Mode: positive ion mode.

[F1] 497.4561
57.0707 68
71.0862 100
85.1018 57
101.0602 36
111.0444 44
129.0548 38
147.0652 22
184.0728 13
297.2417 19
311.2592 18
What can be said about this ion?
The ion is C31H61O4+. Likely class: Fatty Acyls. It comes off at 10.3 min.
Peak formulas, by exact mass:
57.0707 C4H9+
71.0862 C5H11+
85.1018 C6H13+
101.0602 C5H9O2+
111.0444 C6H7O2+
129.0548 C6H9O3+
147.0652 C6H11O4+
311.2592 C19H35O3+

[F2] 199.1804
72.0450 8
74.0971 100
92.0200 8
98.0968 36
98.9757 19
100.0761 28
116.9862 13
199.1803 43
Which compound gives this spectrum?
Ion C11H23N2O+, likely [M+H]+ of C11H22N2O; structure open. It comes off at 10.3 min.
Peak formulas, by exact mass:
72.0450 C3H6NO+
74.0971 C4H12N+
98.0968 C6H12N+
100.0761 C5H10NO+ loss of C6H13N
199.1803 precursor
Possible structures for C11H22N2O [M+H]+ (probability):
3-cyclohexyl-1,1-diethylurea, CCN(CC)C(=O)NC1CCCCC1, p=0.14
other, p=0.86

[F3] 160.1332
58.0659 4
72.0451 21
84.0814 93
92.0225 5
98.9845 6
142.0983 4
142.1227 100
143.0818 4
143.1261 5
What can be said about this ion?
The ion is C8H18NO2+. It comes off at 10.3 min.
Peak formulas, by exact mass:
58.0659 C3H8N+
72.0451 C3H6NO+ loss of C5H12O
84.0814 C5H10N+ loss of C3H8O2
142.1227 C8H16NO+ loss of H2O

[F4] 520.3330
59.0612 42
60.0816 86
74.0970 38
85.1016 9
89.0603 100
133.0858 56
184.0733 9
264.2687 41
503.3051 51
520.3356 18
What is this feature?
The ion is C22H50NO12+. Likely class: Organooxygen compounds. It comes off at 10.4 min.
Peak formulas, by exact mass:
85.1016 C6H13+
89.0603 C4H9O2+
133.0858 C6H13O3+
264.2687 C18H34N+
520.3356 precursor

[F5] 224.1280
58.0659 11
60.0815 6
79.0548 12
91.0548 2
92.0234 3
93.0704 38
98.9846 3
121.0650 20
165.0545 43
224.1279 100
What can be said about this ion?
The ion is C12H18NO3+. It comes off at 10.4 min.
Peak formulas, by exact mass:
58.0659 C3H8N+
60.0815 C3H10N+
79.0548 C6H7+
91.0548 C7H7+
93.0704 C7H9+
121.0650 C8H9O+
165.0545 C9H9O3+ loss of C3H9N
224.1279 precursor
Possible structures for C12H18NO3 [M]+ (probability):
tyrosine betaine, C[N+](C)(C)C(Cc1ccc(O)cc1)C(=O)O, p=0.10
C[N+](C)(C)CC(OC(=O)O)c1ccccc1 (in silico), p=0.05
other, p=0.85

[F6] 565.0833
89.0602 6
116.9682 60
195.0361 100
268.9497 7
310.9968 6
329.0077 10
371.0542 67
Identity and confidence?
Unknown. It comes off at 10.4 min.

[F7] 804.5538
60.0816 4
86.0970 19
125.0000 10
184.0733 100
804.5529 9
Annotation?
Fragments are those of a phosphatidylcholine. Mass fits PC 38:7, C46H78NO8P, as [M+H]+. It comes off at 10.4 min.
Peak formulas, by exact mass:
60.0816 C3H10N+
86.0970 C5H12N+
125.0000 C2H6O4P+
184.0733 C5H15NO4P+
804.5529 precursor

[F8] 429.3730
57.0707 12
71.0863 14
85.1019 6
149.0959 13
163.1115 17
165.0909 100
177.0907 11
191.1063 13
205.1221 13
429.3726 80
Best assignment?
The ion is C29H49O2+. Likely class: Prenol lipids. It comes off at 10.4 min.
Peak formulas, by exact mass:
57.0707 C4H9+
71.0863 C5H11+
85.1019 C6H13+
149.0959 C10H13O+
163.1115 C11H15O+
165.0909 C10H13O2+
177.0907 C11H13O2+
205.1221 C13H17O2+
429.3726 precursor
Possible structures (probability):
Cc1c(C)c2c(c(C)c1O)C=CC(C)(CCCC(C)CCCC(C)CCCC(C)C)O2 as [M+H]+, p=0.12
Tocopherylquinone, CC1=C(C)C(=O)C(CCC(C)(O)CCCC(C)CCCC(C)CCCC(C)C)=C(C)C1=O as [M+H-H2O]+, p=0.09
Cc1c(C)c2c(c(C)c1O)CCC(C)(CCCC(C)CCCC(C)CCCC(C)(C)O)O2 as [M+H-H2O]+, p=0.04
13-hydroxy-alpha-tocopherol, Cc1c(C)c2c(c(C)c1O)CCC(C)(CCCC(C)CCCC(C)CCCC(C)CO)O2 as [M+H-H2O]+, p=0.03
other, p=0.72

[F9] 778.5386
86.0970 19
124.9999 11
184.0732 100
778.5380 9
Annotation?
[M+H]+ of PC 36:6, C44H76NO8P (rule-based lipid annotation). It comes off at 10.4 min.
Peak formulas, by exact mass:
86.0970 C5H12N+
124.9999 C2H6O4P+
184.0732 C5H15NO4P+
778.5380 precursor

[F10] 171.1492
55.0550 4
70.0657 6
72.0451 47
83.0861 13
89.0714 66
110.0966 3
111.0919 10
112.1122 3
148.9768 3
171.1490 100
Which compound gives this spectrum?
Ion C9H19N2O+, likely [M+H]+ of C9H18N2O; structure open. It comes off at 10.4 min.
Peak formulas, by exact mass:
55.0550 C4H7+
70.0657 C4H8N+
72.0451 C3H6NO+ loss of C6H13N
83.0861 C6H11+ loss of C3H8N2O
89.0714 C3H9N2O+ loss of C6H10
110.0966 C7H12N+ loss of C2H7NO
111.0919 C6H11N2+ loss of C3H8O
112.1122 C7H14N+ loss of C2H5NO
171.1490 precursor
Possible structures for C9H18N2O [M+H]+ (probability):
3-Cyclohexyl-1,1-dimethylurea, CN(C)C(=O)NC1CCCCC1, p=0.28
other, p=0.72

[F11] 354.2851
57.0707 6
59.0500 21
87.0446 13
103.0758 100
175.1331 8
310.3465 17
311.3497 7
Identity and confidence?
Ion C17H40NO6+, likely [M+NH4]+ of C17H36O6; structure open. Likely class: Organooxygen compounds. It comes off at 10.4 min.
Peak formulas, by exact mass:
57.0707 C4H9+
59.0500 C3H7O+
87.0446 C4H7O2+
103.0758 C5H11O2+
175.1331 C9H19O3+
Possible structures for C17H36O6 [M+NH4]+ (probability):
CCCCOCCOCCOCOCCOCCOCCCC, p=0.41
other, p=0.59

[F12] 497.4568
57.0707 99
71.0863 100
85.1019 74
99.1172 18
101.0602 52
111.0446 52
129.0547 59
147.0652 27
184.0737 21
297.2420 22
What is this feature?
The ion is C31H61O4+. Likely class: Fatty Acyls. It comes off at 10.5 min.
Peak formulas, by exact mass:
57.0707 C4H9+
71.0863 C5H11+
85.1019 C6H13+
99.1172 C7H15+
101.0602 C5H9O2+
111.0446 C6H7O2+
129.0547 C6H9O3+
147.0652 C6H11O4+

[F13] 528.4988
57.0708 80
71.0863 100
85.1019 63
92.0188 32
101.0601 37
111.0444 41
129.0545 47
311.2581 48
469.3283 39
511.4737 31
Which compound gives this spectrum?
Ion C32H66NO4+, likely [M+NH4]+ of C32H62O4; structure open. Likely class: Fatty Acyls. It comes off at 10.5 min.
Peak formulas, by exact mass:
57.0708 C4H9+
71.0863 C5H11+
85.1019 C6H13+
101.0601 C5H9O2+
111.0444 C6H7O2+
129.0545 C6H9O3+
511.4737 C32H63O4+ loss of NH3
Possible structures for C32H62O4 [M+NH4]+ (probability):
bis(11-methyldodecyl) hexanedioate, CC(C)CCCCCCCCCCOC(=O)CCCCC(=O)OCCCCCCCCCCC(C)C, p=0.23
ditridecyl hexanedioate, CCCCCCCCCCCCCOC(=O)CCCCC(=O)OCCCCCCCCCCCCC, p=0.06
bis(3-butylnonyl) hexanedioate, CCCCCCC(CCCC)CCOC(=O)CCCCC(=O)OCCC(CCCC)CCCCCC, p=0.05
other, p=0.66

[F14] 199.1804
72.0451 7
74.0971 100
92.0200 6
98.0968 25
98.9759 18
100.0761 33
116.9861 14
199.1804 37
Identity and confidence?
Ion C11H23N2O+, likely [M+H]+ of C11H22N2O; structure open. It comes off at 10.5 min.
Peak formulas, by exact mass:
72.0451 C3H6NO+
74.0971 C4H12N+
98.0968 C6H12N+
100.0761 C5H10NO+ loss of C6H13N
199.1804 precursor
Possible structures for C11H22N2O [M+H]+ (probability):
3-cyclohexyl-1,1-diethylurea, CCN(CC)C(=O)NC1CCCCC1, p=0.14
other, p=0.86

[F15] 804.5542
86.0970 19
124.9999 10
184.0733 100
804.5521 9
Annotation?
Lipid: PC 38:7 (C46H78NO8P, [M+H]+). It comes off at 10.5 min.
Peak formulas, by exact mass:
86.0970 C5H12N+
124.9999 C2H6O4P+
184.0733 C5H15NO4P+
804.5521 precursor

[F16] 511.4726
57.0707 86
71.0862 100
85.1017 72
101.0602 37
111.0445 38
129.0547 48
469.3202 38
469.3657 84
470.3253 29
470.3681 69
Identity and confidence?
The ion is C32H63O4+. Likely class: Fatty Acyls. It comes off at 10.6 min.
Peak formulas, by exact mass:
57.0707 C4H9+
71.0862 C5H11+
85.1017 C6H13+
101.0602 C5H9O2+
111.0445 C6H7O2+
129.0547 C6H9O3+

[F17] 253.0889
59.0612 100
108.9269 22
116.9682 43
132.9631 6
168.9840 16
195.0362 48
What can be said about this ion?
Not annotated. It comes off at 10.6 min.

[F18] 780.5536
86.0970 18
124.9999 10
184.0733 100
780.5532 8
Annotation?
Lipid: PC 36:5 (C44H78NO8P, [M+H]+). Only the total of carbons and double bonds is known. It comes off at 10.6 min.
Peak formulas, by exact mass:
86.0970 C5H12N+
124.9999 C2H6O4P+
184.0733 C5H15NO4P+
780.5532 precursor

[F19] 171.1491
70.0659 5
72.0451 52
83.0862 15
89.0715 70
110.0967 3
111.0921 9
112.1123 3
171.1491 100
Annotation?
Ion C9H19N2O+, likely [M+H]+ of C9H18N2O; structure open. It comes off at 10.6 min.
Peak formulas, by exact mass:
70.0659 C4H8N+
72.0451 C3H6NO+ loss of C6H13N
83.0862 C6H11+ loss of C3H8N2O
89.0715 C3H9N2O+ loss of C6H10
110.0967 C7H12N+ loss of C2H7NO
111.0921 C6H11N2+ loss of C3H8O
112.1123 C7H14N+ loss of C2H5NO
171.1491 precursor
Possible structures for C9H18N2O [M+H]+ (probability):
3-Cyclohexyl-1,1-dimethylurea, CN(C)C(=O)NC1CCCCC1, p=0.28
other, p=0.72

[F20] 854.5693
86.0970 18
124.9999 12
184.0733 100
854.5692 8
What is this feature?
Level 3: PC 42:10 | C50H80NO8P | [M+H]+. It comes off at 10.6 min.
Peak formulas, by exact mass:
86.0970 C5H12N+
124.9999 C2H6O4P+
184.0733 C5H15NO4P+
854.5692 precursor

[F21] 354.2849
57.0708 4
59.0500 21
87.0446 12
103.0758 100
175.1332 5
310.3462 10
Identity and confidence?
Ion C17H40NO6+, likely [M+NH4]+ of C17H36O6; structure open. Likely class: Organooxygen compounds. It comes off at 10.6 min.
Peak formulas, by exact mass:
57.0708 C4H9+
59.0500 C3H7O+
87.0446 C4H7O2+
103.0758 C5H11O2+
175.1332 C9H19O3+
Possible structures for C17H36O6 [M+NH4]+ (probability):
CCCCOCCOCCOCOCCOCCOCCCC, p=0.42
other, p=0.58

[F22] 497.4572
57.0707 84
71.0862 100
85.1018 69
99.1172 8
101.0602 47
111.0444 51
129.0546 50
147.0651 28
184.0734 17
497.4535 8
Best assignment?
The ion is C31H61O4+. Likely class: Fatty Acyls. It comes off at 10.6 min.
Peak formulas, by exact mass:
57.0707 C4H9+
71.0862 C5H11+
85.1018 C6H13+
99.1172 C7H15+
101.0602 C5H9O2+
111.0444 C6H7O2+
129.0546 C6H9O3+
147.0651 C6H11O4+
497.4535 precursor

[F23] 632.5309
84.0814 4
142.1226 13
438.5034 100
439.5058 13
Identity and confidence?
No confident match or formula. It comes off at 10.6 min.

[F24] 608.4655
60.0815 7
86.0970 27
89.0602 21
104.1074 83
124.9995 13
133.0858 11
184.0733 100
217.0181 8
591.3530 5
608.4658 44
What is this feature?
lysophosphatidylcholine; LPC 24:0; C32H66NO7P; [M+H]+. The spectrum gives chain length, not branching or attachment site. It comes off at 10.7 min.
Peak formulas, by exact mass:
60.0815 C3H10N+
86.0970 C5H12N+
104.1074 C5H14NO+
124.9995 C2H6O4P+
184.0733 C5H15NO4P+
608.4658 precursor

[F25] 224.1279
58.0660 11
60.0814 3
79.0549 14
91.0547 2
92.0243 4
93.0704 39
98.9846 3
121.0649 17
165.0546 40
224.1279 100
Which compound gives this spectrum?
The ion is C12H18NO3+. It comes off at 10.7 min.
Peak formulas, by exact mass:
58.0660 C3H8N+
60.0814 C3H10N+
79.0549 C6H7+
91.0547 C7H7+
93.0704 C7H9+
121.0649 C8H9O+
165.0546 C9H9O3+ loss of C3H9N
224.1279 precursor
Possible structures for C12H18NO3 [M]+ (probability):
tyrosine betaine, C[N+](C)(C)C(Cc1ccc(O)cc1)C(=O)O, p=0.10
C[N+](C)(C)CC(OC(=O)O)c1ccccc1 (in silico), p=0.05
other, p=0.85

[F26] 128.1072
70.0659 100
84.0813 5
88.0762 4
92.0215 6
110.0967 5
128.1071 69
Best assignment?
The ion is C7H14NO+. It comes off at 10.7 min.
Peak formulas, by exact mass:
70.0659 C4H8N+ loss of C3H6O
84.0813 C5H10N+ loss of C2H4O
88.0762 C4H10NO+ loss of C3H4
110.0967 C7H12N+ loss of H2O
128.1071 precursor

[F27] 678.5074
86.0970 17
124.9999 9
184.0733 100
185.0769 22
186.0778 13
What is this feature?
PC 28:0, C36H72NO8P, [M+H]+; phosphatidylcholine by its class-specific fragments. It comes off at 10.7 min.
Peak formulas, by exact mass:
86.0970 C5H12N+
124.9999 C2H6O4P+
184.0733 C5H15NO4P+

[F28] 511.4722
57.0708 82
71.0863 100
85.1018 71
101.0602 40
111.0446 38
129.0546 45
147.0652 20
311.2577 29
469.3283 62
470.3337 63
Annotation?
The ion is C32H63O4+. Likely class: Fatty Acyls. It comes off at 10.7 min.
Peak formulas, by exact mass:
57.0708 C4H9+
71.0863 C5H11+
85.1018 C6H13+
101.0602 C5H9O2+
111.0446 C6H7O2+
129.0546 C6H9O3+
147.0652 C6H11O4+

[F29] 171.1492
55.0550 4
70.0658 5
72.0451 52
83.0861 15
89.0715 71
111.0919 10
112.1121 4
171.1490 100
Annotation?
Ion C9H19N2O+, likely [M+H]+ of C9H18N2O; structure open. It comes off at 10.7 min.
Peak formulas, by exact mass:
55.0550 C4H7+
70.0658 C4H8N+
72.0451 C3H6NO+ loss of C6H13N
83.0861 C6H11+ loss of C3H8N2O
89.0715 C3H9N2O+ loss of C6H10
111.0919 C6H11N2+ loss of C3H8O
112.1121 C7H14N+ loss of C2H5NO
171.1490 precursor
Possible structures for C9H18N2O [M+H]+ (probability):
3-Cyclohexyl-1,1-dimethylurea, CN(C)C(=O)NC1CCCCC1, p=0.28
other, p=0.72

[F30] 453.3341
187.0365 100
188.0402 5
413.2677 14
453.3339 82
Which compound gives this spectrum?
The ion is C28H46NaO3+. Another ion of the same compound would help confirm this. It comes off at 10.8 min.
Peak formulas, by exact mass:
187.0365 C9H8NaO3+
453.3339 precursor

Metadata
Organism or sample type: Homo sapiens
Mass spectrometer: Q-Exactive MS
Study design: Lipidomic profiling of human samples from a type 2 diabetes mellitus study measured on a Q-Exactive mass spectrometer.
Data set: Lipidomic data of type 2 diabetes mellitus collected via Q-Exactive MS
Keywords: metabolomics
